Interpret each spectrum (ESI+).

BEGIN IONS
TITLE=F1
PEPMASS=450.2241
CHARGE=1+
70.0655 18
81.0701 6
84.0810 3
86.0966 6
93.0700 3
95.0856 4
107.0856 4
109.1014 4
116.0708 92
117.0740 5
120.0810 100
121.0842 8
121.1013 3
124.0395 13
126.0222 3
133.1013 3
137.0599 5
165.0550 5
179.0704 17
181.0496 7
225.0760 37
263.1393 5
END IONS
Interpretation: Likely formula C22H31N3O7 ([M+H]+, ion C22H32N3O7+). RT 186 s.
Peaks: 263.1393: C14H19N2O3+; 225.0760: C11H13O5+; 181.0496: C9H9O4+; 179.0704: C10H11O3+; 165.0550: C9H9O3+; 137.0599: C8H9O2+; 124.0395: C6H6NO2+; 120.0810: C8H10N+; 116.0708: C5H10NO2+; 109.1014: C8H13+; 95.0856: C7H11+; 86.0966: C5H12N+; 81.0701: C6H9+; 70.0655: C4H8N+

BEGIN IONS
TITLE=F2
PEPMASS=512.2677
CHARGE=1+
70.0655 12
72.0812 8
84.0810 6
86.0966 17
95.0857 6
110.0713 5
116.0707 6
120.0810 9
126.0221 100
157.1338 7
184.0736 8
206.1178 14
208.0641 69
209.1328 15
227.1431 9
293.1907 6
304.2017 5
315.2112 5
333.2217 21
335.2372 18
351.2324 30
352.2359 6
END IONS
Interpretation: Composition C26H42NO7S+; not identified further. RT 165 s.
Peaks: 351.2324: C24H31O2+; 335.2372: C24H31O+; 333.2217: C24H29O+; 315.2112: C24H27+; 227.1431: C16H19O+; 209.1328: C16H17+; 208.0641: C7H14NO4S+; 206.1178: C12H16NO2+; 126.0221: C2H8NO3S+; 120.0810: C8H10N+; 116.0707: C5H10NO2+; 95.0857: C7H11+; 86.0966: C5H12N+; 84.0810: C5H10N+; 72.0812: C4H10N+; 70.0655: C4H8N+

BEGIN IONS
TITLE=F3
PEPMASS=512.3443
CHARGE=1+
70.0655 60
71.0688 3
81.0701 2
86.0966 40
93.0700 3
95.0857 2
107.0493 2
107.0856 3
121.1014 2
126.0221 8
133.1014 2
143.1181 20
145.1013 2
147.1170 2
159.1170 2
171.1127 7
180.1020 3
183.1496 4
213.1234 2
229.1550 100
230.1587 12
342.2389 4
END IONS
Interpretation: Likely formula C25H45N5O6 ([M+H]+, ion C25H46N5O6+). RT 186 s.
Peaks: 229.1550: C11H21N2O3+; 171.1127: C8H15N2O2+; 143.1181: C7H15N2O+; 86.0966: C5H12N+; 70.0655: C4H8N+

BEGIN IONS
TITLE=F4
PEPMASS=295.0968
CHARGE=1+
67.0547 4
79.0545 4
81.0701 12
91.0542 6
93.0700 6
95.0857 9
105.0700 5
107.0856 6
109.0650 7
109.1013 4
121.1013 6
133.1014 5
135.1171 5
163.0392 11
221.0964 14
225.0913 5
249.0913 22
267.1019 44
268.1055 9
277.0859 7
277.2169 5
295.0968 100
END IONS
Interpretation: Composition C18H15O4+; not identified further. RT 182 s.
Peaks: 295.0968: precursor; 277.0859: C18H13O3+ loss of H2O; 267.1019: C17H15O3+ loss of CO; 249.0913: C17H13O2+ loss of CH2O2; 225.0913: C15H13O2+ loss of C3H2O2; 221.0964: C16H13O+ loss of C2H2O3; 163.0392: C9H7O3+; 109.0650: C7H9O+; 105.0700: C8H9+; 93.0700: C7H9+; 91.0542: C7H7+; 81.0701: C6H9+; 79.0545: C6H7+; 67.0547: C5H7+

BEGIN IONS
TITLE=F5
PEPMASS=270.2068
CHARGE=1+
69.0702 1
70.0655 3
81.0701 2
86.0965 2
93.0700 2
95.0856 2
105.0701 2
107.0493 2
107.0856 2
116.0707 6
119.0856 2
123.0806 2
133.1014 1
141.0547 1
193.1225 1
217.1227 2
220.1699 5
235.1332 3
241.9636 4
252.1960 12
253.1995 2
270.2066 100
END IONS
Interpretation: Composition C15H28NO3+; not identified further. RT 155 s.
Peaks: 270.2066: precursor; 252.1960: C15H26NO2+ loss of H2O; 220.1699: C14H22NO+ loss of CH6O2; 193.1225: C12H17O2+ loss of C3H11NO; 141.0547: C7H9O3+; 123.0806: C8H11O+; 119.0856: C9H11+; 107.0856: C8H11+; 107.0493: C7H7O+; 105.0701: C8H9+; 95.0856: C7H11+; 93.0700: C7H9+; 81.0701: C6H9+; 69.0702: C5H9+

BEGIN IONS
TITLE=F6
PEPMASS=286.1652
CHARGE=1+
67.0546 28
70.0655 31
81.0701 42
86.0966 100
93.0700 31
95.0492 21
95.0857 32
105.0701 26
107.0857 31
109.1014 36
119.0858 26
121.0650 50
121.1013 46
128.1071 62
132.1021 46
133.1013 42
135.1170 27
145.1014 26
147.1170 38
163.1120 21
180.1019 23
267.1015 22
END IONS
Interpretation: Composition C14H24NO5+; not identified further. RT 182 s.
Peaks: 180.1019: C10H14NO2+; 163.1120: C11H15O+; 147.1170: C11H15+; 145.1014: C11H13+; 132.1021: C6H14NO2+; 128.1071: C7H14NO+; 121.0650: C8H9O+; 119.0858: C9H11+; 109.1014: C8H13+; 107.0857: C8H11+; 105.0701: C8H9+; 95.0857: C7H11+; 95.0492: C6H7O+; 93.0700: C7H9+; 86.0966: C5H12N+; 81.0701: C6H9+; 70.0655: C4H8N+; 67.0546: C5H7+

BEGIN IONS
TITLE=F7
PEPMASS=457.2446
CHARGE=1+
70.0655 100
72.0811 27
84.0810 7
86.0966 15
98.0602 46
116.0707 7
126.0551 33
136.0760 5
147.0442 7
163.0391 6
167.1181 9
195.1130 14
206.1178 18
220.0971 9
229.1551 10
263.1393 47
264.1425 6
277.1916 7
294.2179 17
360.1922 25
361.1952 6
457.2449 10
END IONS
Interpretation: Likely formula C24H32N4O5 ([M+H]+, ion C24H33N4O5+). RT 149 s.
Ranked candidates for C24H32N4O5 [M+H]+: O=C(O)C(Cc1ccccc1)NC(=O)C1CCCN1C(=O)C1CCCN1C(=O)C1CCCN1 (in silico), p=22%; other, p=78%
Peaks: 457.2449: precursor; 360.1922: C19H26N3O4+ loss of C5H7NO; 294.2179: C16H28N3O2+; 277.1916: C16H25N2O2+; 263.1393: C14H19N2O3+; 229.1551: C11H21N2O3+; 220.0971: C12H14NO3+; 206.1178: C12H16NO2+; 195.1130: C10H15N2O2+; 167.1181: C9H15N2O+; 163.0391: C9H7O3+; 147.0442: C9H7O2+; 136.0760: C8H10NO+; 126.0551: C6H8NO2+; 116.0707: C5H10NO2+; 98.0602: C5H8NO+; 86.0966: C5H12N+; 84.0810: C5H10N+; 72.0811: C4H10N+; 70.0655: C4H8N+

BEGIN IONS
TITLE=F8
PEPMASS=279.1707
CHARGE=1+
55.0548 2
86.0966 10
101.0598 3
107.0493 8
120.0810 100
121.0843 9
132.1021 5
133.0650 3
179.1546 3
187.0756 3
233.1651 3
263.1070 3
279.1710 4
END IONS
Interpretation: [M+H]+ of H-Phe-Leu-OH (C15H22N2O3); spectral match. CC(C)CC(NC(=O)C(N)Cc1ccccc1)C(=O)O The spectrum does not separate it from Phenylalanylisoleucine (CCC(C)C(NC(=O)C(N)Cc1ccccc1)C(=O)O). RT 173 s.
Peaks: 279.1710: precursor; 233.1651: C14H21N2O+ loss of CH2O2; 132.1021: C6H14NO2+; 120.0810: C8H10N+; 86.0966: C5H12N+

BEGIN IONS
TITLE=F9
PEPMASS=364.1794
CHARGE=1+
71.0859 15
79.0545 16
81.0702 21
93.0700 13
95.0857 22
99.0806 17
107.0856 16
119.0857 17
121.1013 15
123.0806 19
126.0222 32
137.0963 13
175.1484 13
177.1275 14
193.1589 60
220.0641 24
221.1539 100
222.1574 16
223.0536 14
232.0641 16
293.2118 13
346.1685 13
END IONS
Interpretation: Likely formula C16H29NO6S ([M+H]+, ion C16H30NO6S+). RT 167 s.
Ranked candidates for C16H29NO6S [M+H]+: CCCCCC(=O)CCC(=O)CCCCC(=O)NCCS(=O)(=O)O (in silico), p=15%; CCCCCC(=O)CCCC(=O)CCCC(=O)NCCS(=O)(=O)O (in silico), p=3%; other, p=82%
Peaks: 346.1685: C16H28NO5S+ loss of H2O; 232.0641: C9H14NO4S+; 221.1539: C14H21O2+; 220.0641: C8H14NO4S+; 193.1589: C13H21O+; 177.1275: C12H17O+; 175.1484: C13H19+; 137.0963: C9H13O+; 126.0222: C2H8NO3S+; 123.0806: C8H11O+; 119.0857: C9H11+; 107.0856: C8H11+; 99.0806: C6H11O+; 95.0857: C7H11+; 93.0700: C7H9+; 81.0702: C6H9+; 79.0545: C6H7+; 71.0859: C5H11+

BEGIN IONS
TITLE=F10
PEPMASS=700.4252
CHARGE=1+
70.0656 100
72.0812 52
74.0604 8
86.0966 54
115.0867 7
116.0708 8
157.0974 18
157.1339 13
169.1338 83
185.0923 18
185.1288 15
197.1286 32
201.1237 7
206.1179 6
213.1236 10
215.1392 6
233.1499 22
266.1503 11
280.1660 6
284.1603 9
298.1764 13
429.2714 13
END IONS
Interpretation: Likely formula C32H57N7O10 ([M+H]+, ion C32H58N7O10+). RT 166 s.
Peaks: 298.1764: C14H24N3O4+; 284.1603: C13H22N3O4+; 280.1660: C14H22N3O3+; 266.1503: C13H20N3O3+; 233.1499: C10H21N2O4+; 215.1392: C10H19N2O3+; 213.1236: C10H17N2O3+; 206.1179: C12H16NO2+; 201.1237: C9H17N2O3+; 197.1286: C10H17N2O2+; 185.1288: C9H17N2O2+; 185.0923: C8H13N2O3+; 169.1338: C9H17N2O+; 157.1339: C8H17N2O+; 157.0974: C7H13N2O2+; 116.0708: C5H10NO2+; 115.0867: C5H11N2O+; 86.0966: C5H12N+; 74.0604: C3H8NO+; 72.0812: C4H10N+; 70.0656: C4H8N+

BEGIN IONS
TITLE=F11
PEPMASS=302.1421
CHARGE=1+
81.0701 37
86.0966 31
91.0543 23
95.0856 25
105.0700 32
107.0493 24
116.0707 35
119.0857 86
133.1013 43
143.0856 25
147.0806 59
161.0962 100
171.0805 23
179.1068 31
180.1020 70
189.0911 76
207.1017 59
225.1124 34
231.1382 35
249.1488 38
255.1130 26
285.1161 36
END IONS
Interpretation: Composition C14H24NO4S+; not identified further. RT 163 s.
Peaks: 285.1161: C14H21O4S+ loss of NH3; 225.1124: C12H17O4+ loss of C2H7NS; 207.1017: C12H15O3+ loss of C2H9NOS; 189.0911: C12H13O2+; 180.1020: C10H14NO2+; 179.1068: C11H15O2+; 171.0805: C12H11O+; 161.0962: C11H13O+; 147.0806: C10H11O+; 143.0856: C11H11+; 119.0857: C9H11+; 107.0493: C7H7O+; 105.0700: C8H9+; 95.0856: C7H11+; 91.0543: C7H7+; 81.0701: C6H9+

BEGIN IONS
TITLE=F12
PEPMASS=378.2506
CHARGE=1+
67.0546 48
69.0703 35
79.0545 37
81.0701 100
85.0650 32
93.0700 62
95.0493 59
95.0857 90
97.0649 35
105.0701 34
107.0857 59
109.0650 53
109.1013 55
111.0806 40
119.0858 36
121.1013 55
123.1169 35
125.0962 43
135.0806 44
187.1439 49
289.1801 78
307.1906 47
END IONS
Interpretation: Composition C18H36NO7+; not identified further. RT 171 s.
Peaks: 307.1906: C18H27O4+ loss of H9NO3; 289.1801: C18H25O3+ loss of H11NO4; 135.0806: C9H11O+; 125.0962: C8H13O+; 123.1169: C9H15+; 119.0858: C9H11+; 111.0806: C7H11O+; 109.1013: C8H13+; 109.0650: C7H9O+; 107.0857: C8H11+; 105.0701: C8H9+; 97.0649: C6H9O+; 95.0857: C7H11+; 95.0493: C6H7O+; 93.0700: C7H9+; 85.0650: C5H9O+; 81.0701: C6H9+; 79.0545: C6H7+; 69.0703: C5H9+; 67.0546: C5H7+

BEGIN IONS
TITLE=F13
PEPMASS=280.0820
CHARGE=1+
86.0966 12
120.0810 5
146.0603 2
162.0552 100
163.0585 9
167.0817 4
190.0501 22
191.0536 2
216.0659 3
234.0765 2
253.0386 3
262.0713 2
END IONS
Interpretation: Likely formula C13H13NO6 ([M+H]+, ion C13H14NO6+). RT 151 s.
Peaks: 190.0501: C10H8NO3+ loss of C3H6O3; 162.0552: C9H8NO2+; 120.0810: C8H10N+

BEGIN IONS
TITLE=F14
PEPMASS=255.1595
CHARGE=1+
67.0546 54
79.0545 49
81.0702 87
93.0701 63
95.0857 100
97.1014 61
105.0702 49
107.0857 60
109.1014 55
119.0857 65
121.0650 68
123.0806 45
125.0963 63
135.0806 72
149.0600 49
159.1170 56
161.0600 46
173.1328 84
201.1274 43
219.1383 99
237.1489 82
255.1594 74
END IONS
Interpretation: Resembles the [M+H-H2O]+ spectrum of FA 18:2;O3 (m/z 311.2217); the precursor differs by -C4H8. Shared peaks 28, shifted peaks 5. That gives C14H23O4+. The scaffold is a hypothesis. RT 168 s.
Peaks: 255.1594: precursor; 237.1489: C14H21O3+ loss of H2O; 219.1383: C14H19O2+ loss of 2 H2O; 201.1274: C14H17O+ loss of 3 H2O; 173.1328: C13H17+ loss of CH6O4; 159.1170: C12H15+ loss of C2H8O4; 135.0806: C9H11O+; 125.0963: C8H13O+; 123.0806: C8H11O+; 121.0650: C8H9O+; 119.0857: C9H11+; 109.1014: C8H13+; 107.0857: C8H11+; 105.0702: C8H9+; 97.1014: C7H13+; 95.0857: C7H11+; 93.0701: C7H9+; 81.0702: C6H9+; 79.0545: C6H7+; 67.0546: C5H7+

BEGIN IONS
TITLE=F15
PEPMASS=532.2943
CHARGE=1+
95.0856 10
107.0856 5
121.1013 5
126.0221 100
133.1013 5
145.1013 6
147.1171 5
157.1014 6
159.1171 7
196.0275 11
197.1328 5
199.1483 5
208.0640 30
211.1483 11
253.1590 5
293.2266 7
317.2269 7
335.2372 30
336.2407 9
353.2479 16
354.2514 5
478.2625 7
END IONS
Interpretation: Level 3: related to the [M+H]+ ion of Taurocholic acid, CC(CCC(O)=NCCS(=O)(=O)O)C1CCC2C3C(O)CC4CC(O)CCC4(C)C3CC(O)C12C, with +O (+15.9949 Da). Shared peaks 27, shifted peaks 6. Formula C26H45NO8S, [M+H]+. The link is tentative. RT 175 s.
Peaks: 478.2625: C26H40NO5S+ loss of 3 H2O; 353.2479: C24H33O2+; 335.2372: C24H31O+; 253.1590: C18H21O+; 211.1483: C16H19+; 208.0640: C7H14NO4S+; 199.1483: C15H19+; 197.1328: C15H17+; 159.1171: C12H15+; 157.1014: C12H13+; 147.1171: C11H15+; 145.1013: C11H13+; 126.0221: C2H8NO3S+; 107.0856: C8H11+; 95.0856: C7H11+

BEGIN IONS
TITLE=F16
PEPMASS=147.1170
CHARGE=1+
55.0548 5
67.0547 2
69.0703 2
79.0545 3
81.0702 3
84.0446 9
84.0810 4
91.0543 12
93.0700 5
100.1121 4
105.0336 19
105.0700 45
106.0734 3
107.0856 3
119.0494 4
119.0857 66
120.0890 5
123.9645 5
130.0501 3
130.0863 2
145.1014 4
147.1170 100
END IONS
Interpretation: Composition C11H15+; not identified further. May be an in-source fragment. RT 146 s.
Peaks: 147.1170: precursor; 119.0857: C9H11+ loss of C2H4; 107.0856: C8H11+ loss of C3H4; 105.0700: C8H9+ loss of C3H6; 93.0700: C7H9+ loss of C4H6; 91.0543: C7H7+ loss of C4H8; 81.0702: C6H9+ loss of C5H6; 79.0545: C6H7+ loss of C5H8; 55.0548: C4H7+ loss of C7H8

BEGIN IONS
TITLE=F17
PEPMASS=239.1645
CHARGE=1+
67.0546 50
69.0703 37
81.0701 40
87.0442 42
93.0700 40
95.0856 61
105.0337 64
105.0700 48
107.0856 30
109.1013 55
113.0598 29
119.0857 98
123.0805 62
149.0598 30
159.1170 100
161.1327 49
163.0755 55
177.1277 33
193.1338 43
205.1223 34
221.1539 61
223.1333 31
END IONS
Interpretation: Composition C14H23O3+; not identified further. RT 180 s.
Peaks: 223.1333: C13H19O3+ loss of CH4; 221.1539: C14H21O2+ loss of H2O; 205.1223: C13H17O2+ loss of CH6O; 177.1277: C12H17O+ loss of C2H6O2; 161.1327: C12H17+ loss of C2H6O3; 159.1170: C12H15+ loss of C2H8O3; 123.0805: C8H11O+; 119.0857: C9H11+; 113.0598: C6H9O2+; 109.1013: C8H13+; 107.0856: C8H11+; 105.0700: C8H9+; 105.0337: C7H5O+; 95.0856: C7H11+; 93.0700: C7H9+; 87.0442: C4H7O2+; 81.0701: C6H9+; 69.0703: C5H9+; 67.0546: C5H7+

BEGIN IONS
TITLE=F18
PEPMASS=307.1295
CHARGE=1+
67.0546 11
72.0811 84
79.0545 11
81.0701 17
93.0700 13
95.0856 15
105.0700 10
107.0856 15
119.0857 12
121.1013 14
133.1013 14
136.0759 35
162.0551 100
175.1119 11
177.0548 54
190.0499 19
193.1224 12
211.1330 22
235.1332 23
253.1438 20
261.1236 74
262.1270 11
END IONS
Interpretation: Tentative composition C15H19N2O5+. RT 155 s.
Peaks: 261.1236: C14H17N2O3+ loss of CH2O2; 235.1332: C14H19O3+ loss of CN2O2; 211.1330: C12H19O3+ loss of C3N2O2; 193.1224: C12H17O2+; 190.0499: C10H8NO3+; 177.0548: C10H9O3+; 175.1119: C12H15O+; 162.0551: C9H8NO2+; 136.0759: C8H10NO+; 119.0857: C9H11+; 107.0856: C8H11+; 105.0700: C8H9+; 95.0856: C7H11+; 93.0700: C7H9+; 81.0701: C6H9+; 79.0545: C6H7+; 72.0811: C4H10N+; 67.0546: C5H7+

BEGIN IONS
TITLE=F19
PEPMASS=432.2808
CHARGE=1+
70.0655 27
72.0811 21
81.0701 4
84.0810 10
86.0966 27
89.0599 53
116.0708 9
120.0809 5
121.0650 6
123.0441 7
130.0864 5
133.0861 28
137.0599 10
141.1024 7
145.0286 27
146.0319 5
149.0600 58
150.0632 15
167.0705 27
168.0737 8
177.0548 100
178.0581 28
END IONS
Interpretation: Composition C18H42NO10+; not identified further. RT 143 s.
Peaks: 177.0548: C10H9O3+; 167.0705: C9H11O3+; 149.0600: C9H9O2+; 145.0286: C9H5O2+; 137.0599: C8H9O2+; 123.0441: C7H7O2+; 121.0650: C8H9O+; 89.0599: C4H9O2+; 81.0701: C6H9+

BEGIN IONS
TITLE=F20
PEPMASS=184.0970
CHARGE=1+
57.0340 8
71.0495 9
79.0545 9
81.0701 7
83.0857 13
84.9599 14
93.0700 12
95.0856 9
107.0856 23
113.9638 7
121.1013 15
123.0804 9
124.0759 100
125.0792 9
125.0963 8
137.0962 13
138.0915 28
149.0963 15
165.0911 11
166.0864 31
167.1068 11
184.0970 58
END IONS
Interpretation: Composition C9H14NO3+; not identified further. RT 142 s.
Peaks: 184.0970: precursor; 166.0864: C9H12NO2+ loss of H2O; 138.0915: C8H12NO+ loss of CH2O2; 125.0963: C8H13O+ loss of CHNO2; 124.0759: C7H10NO+ loss of C2H4O2; 123.0804: C8H11O+ loss of CH3NO2; 107.0856: C8H11+ loss of CH3NO3; 95.0856: C7H11+ loss of C2H3NO3; 93.0700: C7H9+ loss of C2H5NO3; 83.0857: C6H11+; 81.0701: C6H9+; 79.0545: C6H7+; 71.0495: C4H7O+; 57.0340: C3H5O+

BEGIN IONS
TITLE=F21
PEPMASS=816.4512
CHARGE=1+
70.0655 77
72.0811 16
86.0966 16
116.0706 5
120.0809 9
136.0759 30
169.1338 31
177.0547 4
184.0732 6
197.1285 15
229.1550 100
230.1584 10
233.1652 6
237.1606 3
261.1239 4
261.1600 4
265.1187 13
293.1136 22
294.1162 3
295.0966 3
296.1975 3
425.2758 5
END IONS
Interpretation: Composition C40H62N7O11+; not identified further. RT 181 s.
Peaks: 293.1136: C14H17N2O5+; 265.1187: C13H17N2O4+; 233.1652: C14H21N2O+; 229.1550: C11H21N2O3+; 197.1285: C10H17N2O2+; 169.1338: C9H17N2O+; 136.0759: C8H10NO+; 120.0809: C8H10N+; 116.0706: C5H10NO2+; 86.0966: C5H12N+; 72.0811: C4H10N+; 70.0655: C4H8N+

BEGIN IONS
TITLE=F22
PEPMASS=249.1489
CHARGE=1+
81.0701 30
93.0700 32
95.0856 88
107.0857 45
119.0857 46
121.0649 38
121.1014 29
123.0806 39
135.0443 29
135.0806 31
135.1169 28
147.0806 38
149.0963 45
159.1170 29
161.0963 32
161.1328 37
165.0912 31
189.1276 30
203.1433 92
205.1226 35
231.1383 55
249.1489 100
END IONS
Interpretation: Composition C15H21O3+; not identified further. RT 161 s.
Peaks: 249.1489: precursor; 231.1383: C15H19O2+ loss of H2O; 205.1226: C13H17O2+ loss of C2H4O; 203.1433: C14H19O+ loss of CH2O2; 189.1276: C13H17O+ loss of C2H4O2; 165.0912: C10H13O2+ loss of C5H8O; 161.1328: C12H17+ loss of C3H4O3; 161.0963: C11H13O+ loss of C4H8O2; 159.1170: C12H15+ loss of C3H6O3; 149.0963: C10H13O+; 147.0806: C10H11O+; 135.0806: C9H11O+; 135.0443: C8H7O2+; 123.0806: C8H11O+; 121.0649: C8H9O+; 119.0857: C9H11+; 107.0857: C8H11+; 95.0856: C7H11+; 93.0700: C7H9+; 81.0701: C6H9+

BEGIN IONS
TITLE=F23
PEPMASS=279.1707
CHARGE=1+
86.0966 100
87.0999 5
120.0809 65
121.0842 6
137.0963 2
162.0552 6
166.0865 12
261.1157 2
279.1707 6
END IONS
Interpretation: Composition C15H23N2O3+; not identified further. RT 148 s.
Peaks: 279.1707: precursor; 166.0865: C9H12NO2+; 162.0552: C9H8NO2+; 120.0809: C8H10N+; 86.0966: C5H12N+

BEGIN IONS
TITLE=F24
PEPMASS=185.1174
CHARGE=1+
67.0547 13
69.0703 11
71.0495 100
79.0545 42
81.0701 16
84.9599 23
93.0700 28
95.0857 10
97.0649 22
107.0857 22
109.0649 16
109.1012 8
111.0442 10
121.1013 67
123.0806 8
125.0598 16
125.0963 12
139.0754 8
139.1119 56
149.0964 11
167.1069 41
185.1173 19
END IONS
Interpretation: Composition C10H17O3+; not identified further. RT 160 s.
Peaks: 185.1173: precursor; 167.1069: C10H15O2+ loss of H2O; 149.0964: C10H13O+ loss of 2 H2O; 139.1119: C9H15O+ loss of CH2O2; 139.0754: C8H11O2+ loss of C2H6O; 125.0963: C8H13O+ loss of C2H4O2; 125.0598: C7H9O2+ loss of C3H8O; 123.0806: C8H11O+ loss of C2H6O2; 111.0442: C6H7O2+ loss of C4H10O; 109.1012: C8H13+ loss of C2H4O3; 109.0649: C7H9O+ loss of C3H8O2; 107.0857: C8H11+ loss of C2H6O3; 97.0649: C6H9O+ loss of C4H8O2; 95.0857: C7H11+ loss of C3H6O3; 93.0700: C7H9+ loss of C3H8O3; 81.0701: C6H9+; 79.0545: C6H7+; 71.0495: C4H7O+; 69.0703: C5H9+; 67.0547: C5H7+

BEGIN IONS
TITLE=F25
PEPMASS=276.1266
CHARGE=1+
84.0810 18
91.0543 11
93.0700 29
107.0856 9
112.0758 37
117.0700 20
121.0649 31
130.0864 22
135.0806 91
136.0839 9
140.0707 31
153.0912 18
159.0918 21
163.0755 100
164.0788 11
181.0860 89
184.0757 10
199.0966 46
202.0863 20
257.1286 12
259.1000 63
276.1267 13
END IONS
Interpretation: Composition C12H22NO4S+; not identified further. RT 139 s.
Peaks: 276.1267: precursor; 259.1000: C12H19O4S+ loss of NH3; 199.0966: C10H15O4+ loss of C2H7NS; 181.0860: C10H13O3+ loss of C2H9NOS; 163.0755: C10H11O2+; 153.0912: C9H13O2+; 135.0806: C9H11O+; 121.0649: C8H9O+; 117.0700: C9H9+; 107.0856: C8H11+; 93.0700: C7H9+; 91.0543: C7H7+

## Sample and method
Species: Mus musculus
Instrument: Q Exactive
Method: C18 positive mode DDA Q Exactive
Material: feces
Dataset: Maternal Infant Mouse Antibiotics
